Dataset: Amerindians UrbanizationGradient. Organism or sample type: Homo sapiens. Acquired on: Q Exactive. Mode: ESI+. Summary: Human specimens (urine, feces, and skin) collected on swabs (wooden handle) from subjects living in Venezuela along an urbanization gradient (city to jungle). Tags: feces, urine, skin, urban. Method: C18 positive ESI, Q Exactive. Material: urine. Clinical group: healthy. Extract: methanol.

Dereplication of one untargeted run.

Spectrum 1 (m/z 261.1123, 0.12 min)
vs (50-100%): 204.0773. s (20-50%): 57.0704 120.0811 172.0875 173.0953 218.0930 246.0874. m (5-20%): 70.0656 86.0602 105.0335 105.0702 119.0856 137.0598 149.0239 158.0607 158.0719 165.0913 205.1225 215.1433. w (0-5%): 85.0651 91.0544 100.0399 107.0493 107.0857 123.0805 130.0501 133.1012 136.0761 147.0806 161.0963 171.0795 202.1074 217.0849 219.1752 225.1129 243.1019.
Formula only (level 4): ion C15H17O4+; adduct uncertain.
Assigned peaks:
- 57.0704 C4H9+
- 85.0651 C5H9O+
- 91.0544 C7H7+
- 105.0335 C7H5O+
- 105.0702 C8H9+
- 119.0856 C9H11+
- 123.0805 C8H11O+
- 137.0598 C8H9O2+
- 147.0806 C10H11O+
- 149.0239 C8H5O3+
- 158.0719 C11H10O+•
- 161.0963 C11H13O+
- 165.0913 C10H13O2+ (loss of C5H4O2)
- 171.0795 C12H11O+ (loss of C3H6O3)
- 172.0875 C12H12O+•
- 173.0953 C12H13O+ (loss of C3H4O3)
- 204.0773 C12H12O3+•
- 205.1225 C13H17O2+ (loss of C2O2)
- 217.0849 C13H13O3+ (loss of C2H4O)
- 218.0930 C13H14O3+•
- 246.0874 C14H14O4+•

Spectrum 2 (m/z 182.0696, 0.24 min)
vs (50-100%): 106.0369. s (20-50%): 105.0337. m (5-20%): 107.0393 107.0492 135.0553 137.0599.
Not annotated.

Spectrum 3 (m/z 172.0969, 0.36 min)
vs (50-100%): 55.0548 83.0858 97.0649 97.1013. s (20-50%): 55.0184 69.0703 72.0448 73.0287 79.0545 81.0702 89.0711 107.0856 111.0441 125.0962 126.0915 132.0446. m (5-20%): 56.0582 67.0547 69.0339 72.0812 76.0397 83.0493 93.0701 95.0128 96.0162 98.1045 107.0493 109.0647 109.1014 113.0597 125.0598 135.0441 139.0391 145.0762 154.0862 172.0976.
C8H14NO3+; most likely C8H13NO3 as [M+H]+. No structure assigned. Confidence 0.77.
Assigned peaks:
- 55.0184 C3H3O+
- 55.0548 C4H7+
- 67.0547 C5H7+
- 69.0339 C4H5O+
- 69.0703 C5H9+
- 72.0448 C3H6NO+
- 72.0812 C4H10N+
- 73.0287 C3H5O2+ (loss of C5H9NO)
- 76.0397 C2H6NO2+ (loss of C6H8O)
- 79.0545 C6H7+ (loss of C2H7NO3)
- 81.0702 C6H9+ (loss of C2H5NO3)
- 83.0493 C5H7O+ (loss of C3H7NO2)
- 83.0858 C6H11+ (loss of C2H3NO3)
- 93.0701 C7H9+ (loss of CH5NO3)
- 95.0128 C5H3O2+ (loss of C3H11NO)
- 97.0649 C6H9O+ (loss of C2H5NO2)
- 97.1013 C7H13+ (loss of CHNO3)
- 107.0493 C7H7O+ (loss of CH7NO2)
- 109.0647 C7H9O+ (loss of CH5NO2)
- 111.0441 C6H7O2+ (loss of C2H7NO)
- 113.0597 C6H9O2+ (loss of C2H5NO)
- 125.0598 C7H9O2+ (loss of CH5NO)
- 126.0915 C7H12NO+ (loss of CH2O2)
- 154.0862 C8H12NO2+ (loss of H2O)
- 172.0976 C8H14NO3+ (precursor)
